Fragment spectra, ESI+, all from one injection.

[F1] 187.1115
55.9349 | 7; 56.9653 | 19; 79.0544 | 4 <C6H7+>; 81.0700 | 13 <C6H9+>; 83.0858 | 9 <C6H11+>; 84.9599 | 33; 88.0215 | 26; 91.0543 | 8 <C7H7+>; 95.0856 | 11 <C7H11+>; 97.9915 | 7; 102.9704 | 8; 105.0700 | 6 <C8H9+>; 117.0699 | 43 <C9H9+>; 119.0857 | 4; 119.9754 | 8; 120.9808 | 4; 123.0804 | 31 <C8H11O+>; 123.1167 | 9; 128.9501 | 6; 129.0700 | 42 <C10H9+>; 130.0779 | 4; 131.0856 | 100 <C10H11+>; 132.0887 | 7; 141.0911 | 10; 142.0779 | 8; 143.9968 | 7; 147.0806 | 16 <C10H11O+>; 151.0754 | 10; 157.1014 | 89 <C12H13+>; 159.1171 | 20 <C12H15+>; 161.0964 | 4 <C11H13O+>; 163.0028 | 6; 163.1148 | 4; 163.9408 | 4; 164.9837 | 23; 187.1118 | 16 <C13H15O+ precursor>
-> Tentative composition C13H15O+. (p = 0.77). tR 199 s.

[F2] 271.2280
55.0549 | 16 <C4H7+>; 57.0704 | 81 <C4H9+>; 67.0546 | 43 <C5H7+>; 69.0702 | 84 <C5H9+>; 71.0495 | 29 <C4H7O+>; 71.0859 | 73 <C5H11+>; 81.0701 | 77 <C6H9+>; 83.0858 | 54 <C6H11+>; 85.0650 | 37 <C5H9O+>; 85.1014 | 30 <C6H13+>; 93.0699 | 15 <C7H9+>; 95.0856 | 100 <C7H11+>; 97.0650 | 12 <C6H9O+>; 97.1012 | 71 <C7H13+>; 99.0806 | 40 <C6H11O+>; 105.0701 | 9; 107.0855 | 10 <C8H11+>; 109.1013 | 61 <C8H13+>; 111.1169 | 37 <C8H15+>; 113.0967 | 11 <C7H13O+>; 121.1013 | 31 <C9H13+>; 123.1169 | 41 <C9H15+>; 125.1327 | 10 <C9H17+>; 133.1017 | 22; 135.1168 | 28 <C10H15+>; 137.0969 | 9 <C9H13O+>; 137.1324 | 31 <C10H17+>; 147.1170 | 15; 161.1327 | 8; 165.1280 | 13; 179.1434 | 9; 207.2106 | 14; 217.1952 | 43; 225.2215 | 9; 235.2054 | 24; 271.2284 | 61 <C16H31O3+ precursor>
-> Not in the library, but it fragments like FA 16:1 offset by +15.9949 = +O. That gives C16H30O3 ([M+H]+). Suggests an extra oxygen (hydroxylated or oxidized form). The link is tentative. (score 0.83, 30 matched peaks). tR 313 s.

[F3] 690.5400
55.9716 | 1; 57.0341 | 7 <C3H5O+>; 57.0704 | 18 <C4H9+>; 64.8910 | 1; 67.0547 | 1; 69.0704 | 3; 71.0859 | 21 <C5H11+>; 81.0701 | 3; 85.1014 | 16 <C6H13+>; 86.0967 | 9 <C5H12N+>; 95.0855 | 6 <C7H11+>; 104.1076 | 2; 109.1012 | 2; 121.1010 | 2; 125.0002 | 2; 184.0735 | 100 <C5H15NO4P+>; 185.0769 | 8; 242.2857 | 2; 282.2795 | 6 <C18H36NO+>; 311.2591 | 2; 326.2785 | 3; 549.5287 | 17; 550.5222 | 2
-> Ion formula C38H77NO7P+; adduct and structure open. (p = 1.00). tR 314 s.

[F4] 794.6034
57.0341 | 3; 57.0704 | 9 <C4H9+>; 60.0813 | 2; 67.0547 | 2; 69.0703 | 2; 71.0732 | 1; 71.0859 | 7 <C5H11+>; 81.0700 | 2; 83.0857 | 2; 85.1013 | 4; 86.0966 | 23 <C5H12N+>; 95.0857 | 2; 97.1012 | 2; 104.1070 | 2; 109.1012 | 1; 125.0000 | 5 <C2H6O4P+>; 146.9819 | 16; 184.0735 | 100 <C5H15NO4P+>; 185.0771 | 3; 589.5548 | 1; 735.5309 | 3; 794.6033 | 2 <C46H85NO7P+ precursor>
-> Likely formula C46H84NO7P ([M+H]+, ion C46H85NO7P+). (p = 0.93). tR 334 s.

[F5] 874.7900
55.0547 | 15 <C4H7+>; 57.0340 | 31 <C3H5O+>; 57.0705 | 28 <C4H9+>; 59.0497 | 47 <C3H7O+>; 67.0546 | 33 <C5H7+>; 69.0703 | 30 <C5H9+>; 71.0859 | 24 <C5H11+>; 79.0545 | 6 <C6H7+>; 81.0701 | 63 <C6H9+>; 83.0856 | 28 <C6H11+>; 85.1014 | 17 <C6H13+>; 87.0443 | 17 <C4H7O2+>; 93.0699 | 18 <C7H9+>; 95.0857 | 62 <C7H11+>; 97.1009 | 20 <C7H13+>; 99.0806 | 5 <C6H11O+>; 107.0855 | 7 <C8H11+>; 109.1012 | 37 <C8H13+>; 111.1169 | 5 <C8H15+>; 115.0758 | 12 <C6H11O2+>; 117.0908 | 5 <C6H13O2+>; 121.1014 | 22 <C9H13+>; 123.1171 | 17 <C9H15+>; 133.1012 | 7 <C10H13+>; 135.1168 | 19 <C10H15+>; 137.1329 | 4 <C10H17+>; 149.1328 | 6 <C11H17+>; 157.1228 | 5 <C9H17O2+>; 184.0735 | 100; 185.0776 | 4; 447.3474 | 6 <C28H47O4+>; 575.5035 | 49 <C37H67O4+>; 576.5112 | 6; 577.5203 | 40 <C37H69O4+>; 601.5228 | 24; 603.5381 | 7
-> Level 3: TG 52:3 | C55H100O6 | [M+NH4]+. tR 362 s.

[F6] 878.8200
55.0548 | 21 <C4H7+>; 57.0704 | 68 <C4H9+>; 59.0499 | 3; 67.0546 | 31 <C5H7+>; 69.0703 | 51 <C5H9+>; 71.0859 | 74 <C5H11+>; 79.0544 | 4; 81.0701 | 69 <C6H9+>; 83.0857 | 59 <C6H11+>; 85.1014 | 52 <C6H13+>; 86.0969 | 4; 93.0700 | 17 <C7H9+>; 95.0857 | 100 <C7H11+>; 97.1014 | 54 <C7H13+>; 107.0856 | 12 <C8H11+>; 109.1013 | 69 <C8H13+>; 111.1168 | 21 <C8H15+>; 121.1014 | 29 <C9H13+>; 123.1171 | 25 <C9H15+>; 135.1169 | 27 <C10H15+>; 137.1328 | 11 <C10H17+>; 149.1331 | 10 <C11H17+>; 165.1632 | 4 <C12H21+>; 184.0735 | 34; 239.2367 | 4 <C16H31O+>; 247.2421 | 6 <C18H31+>; 265.2527 | 13 <C18H33O+>; 313.2712 | 4; 447.3457 | 12 <C28H47O4+>; 448.3513 | 6; 577.5198 | 93 <C37H69O4+>; 578.5244 | 13; 579.5338 | 66 <C37H71O4+>; 580.5328 | 9 <C36H70NO4+>; 605.5527 | 68 <C39H73O4+>; 606.5522 | 11
-> Lipid: TG 52:1 (C55H104O6, [M+NH4]+). Sum composition; the individual chains are not resolved. tR 363 s.

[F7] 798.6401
57.0340 | 3; 59.0496 | 12 <C3H7O+>; 60.0814 | 1; 81.0701 | 2; 86.0966 | 11 <C5H12N+>; 87.0442 | 8 <C4H7O2+>; 95.0857 | 1; 107.0857 | 2; 117.0911 | 3; 121.1014 | 1; 124.9997 | 5 <C2H6O4P+>; 184.0734 | 100 <C5H15NO4P+>; 185.0766 | 3; 262.2529 | 17 <C18H32N+>
-> Lipid: PC O-38:3 (C46H88NO7P, [M+H]+). Sum composition; the individual chains are not resolved. tR 383 s.

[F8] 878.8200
55.0548 | 26 <C4H7+>; 57.0339 | 4; 57.0704 | 88 <C4H9+>; 59.0497 | 7 <C3H7O+>; 67.0547 | 48 <C5H7+>; 69.0702 | 50 <C5H9+>; 71.0859 | 73 <C5H11+>; 79.0545 | 6 <C6H7+>; 81.0701 | 93 <C6H9+>; 83.0857 | 71 <C6H11+>; 85.1013 | 39 <C6H13+>; 93.0699 | 13 <C7H9+>; 95.0856 | 100 <C7H11+>; 97.1013 | 54 <C7H13+>; 107.0852 | 5 <C8H11+>; 109.1012 | 72 <C8H13+>; 111.0804 | 4; 111.1168 | 18 <C8H15+>; 121.1011 | 26 <C9H13+>; 123.1167 | 32 <C9H15+>; 135.1168 | 21 <C10H15+>; 137.1323 | 7 <C10H17+>; 149.1325 | 13 <C11H17+>; 151.1483 | 5 <C11H19+>; 184.0735 | 21; 199.9587 | 4; 265.2529 | 13 <C18H33O+>; 267.2700 | 4; 447.3469 | 7 <C28H47O4+>; 577.5195 | 93 <C37H69O4+>; 578.5219 | 23; 579.5355 | 75 <C37H71O4+>; 580.5352 | 6; 605.5499 | 89 <C39H73O4+>; 606.5553 | 14; 693.0311 | 4
-> [M+NH4]+ of TG 52:1, C55H104O6 (rule-based lipid annotation). tR 385 s.

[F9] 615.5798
59.0497 | 11 <C3H7O+>; 77.8873 | 2; 87.0442 | 100 <C4H7O2+>; 88.0475 | 10; 192.1007 | 2; 201.0942 | 2; 203.1255 | 3; 247.8279 | 2; 313.8271 | 2; 339.9636 | 2; 403.2320 | 2; 540.9668 | 2; 615.5806 | 78 <C38H76N2NaO2+ precursor>
-> Likely formula C38H76N2O2 ([M+Na]+, ion C38H76N2NaO2+). This ion alone may not settle the call. (p = 0.90). tR 415 s.

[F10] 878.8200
55.0548 | 18 <C4H7+>; 57.0704 | 75 <C4H9+>; 67.0546 | 32 <C5H7+>; 69.0702 | 55 <C5H9+>; 71.0859 | 58 <C5H11+>; 79.0544 | 7 <C6H7+>; 81.0701 | 77 <C6H9+>; 83.0857 | 70 <C6H11+>; 85.1014 | 44 <C6H13+>; 86.0967 | 11; 93.0700 | 17 <C7H9+>; 95.0856 | 100 <C7H11+>; 97.1013 | 49 <C7H13+>; 107.0853 | 12 <C8H11+>; 109.1012 | 56 <C8H13+>; 111.1169 | 15 <C8H15+>; 121.1011 | 24 <C9H13+>; 123.1169 | 33 <C9H15+>; 125.1322 | 4; 135.1167 | 15 <C10H15+>; 137.1322 | 6 <C10H17+>; 146.9820 | 20; 149.1325 | 17 <C11H17+>; 151.1117 | 4; 151.1479 | 6 <C11H19+>; 247.2415 | 6 <C18H31+>; 265.2527 | 12 <C18H33O+>; 267.2693 | 4 <C18H35O+>; 447.3468 | 15 <C28H47O4+>; 577.5195 | 74 <C37H69O4+>; 578.5204 | 15; 579.5353 | 60 <C37H71O4+>; 580.5403 | 5; 605.5505 | 67 <C39H73O4+>; 606.5487 | 4 <C38H72NO4+>; 807.0918 | 4
-> Ion formula C55H108NO6+; adduct and structure open. (p = 1.00). tR 418 s.

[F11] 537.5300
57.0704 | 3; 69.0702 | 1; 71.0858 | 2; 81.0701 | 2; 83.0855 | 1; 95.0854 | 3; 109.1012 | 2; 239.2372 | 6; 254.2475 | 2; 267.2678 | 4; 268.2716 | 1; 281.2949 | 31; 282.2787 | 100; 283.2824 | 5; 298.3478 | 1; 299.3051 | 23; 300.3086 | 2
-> Unassigned. tR 431 s.

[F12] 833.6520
55.0548 | 1; 57.0704 | 3; 67.0546 | 8 <C5H7+>; 69.0703 | 6 <C5H9+>; 71.0733 | 7; 71.0860 | 2; 79.0544 | 3; 81.0700 | 10 <C6H9+>; 83.0858 | 5 <C6H11+>; 86.0966 | 100 <C5H12N+>; 90.9768 | 2; 91.0545 | 5 <C7H7+>; 93.0699 | 4 <C7H9+>; 95.0855 | 11 <C7H11+>; 97.1012 | 1; 104.1074 | 1; 105.0700 | 2; 107.0856 | 6 <C8H11+>; 109.1014 | 3; 119.0855 | 2; 121.1015 | 2; 124.9999 | 3; 133.1013 | 2; 146.9819 | 79 <C2H5NaO4P+>; 184.0734 | 63; 185.0768 | 8; 186.0773 | 5; 283.0190 | 3; 361.2726 | 3; 579.1829 | 1; 610.5927 | 2; 650.5854 | 46; 651.5865 | 6; 727.4675 | 1; 774.5817 | 16; 833.6463 | 3 <C47H91N2NaO6P+ precursor>
-> Likely formula C47H91N2O6P ([M+Na]+, ion C47H91N2NaO6P+). (p = 0.96). tR 462 s.

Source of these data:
Instrument: Q Exactive
Run type: blank
Method: C18 positive ESI, Q Exactive
Project: Amerindians UrbanizationGradient
Keywords: feces, urine, skin, urban
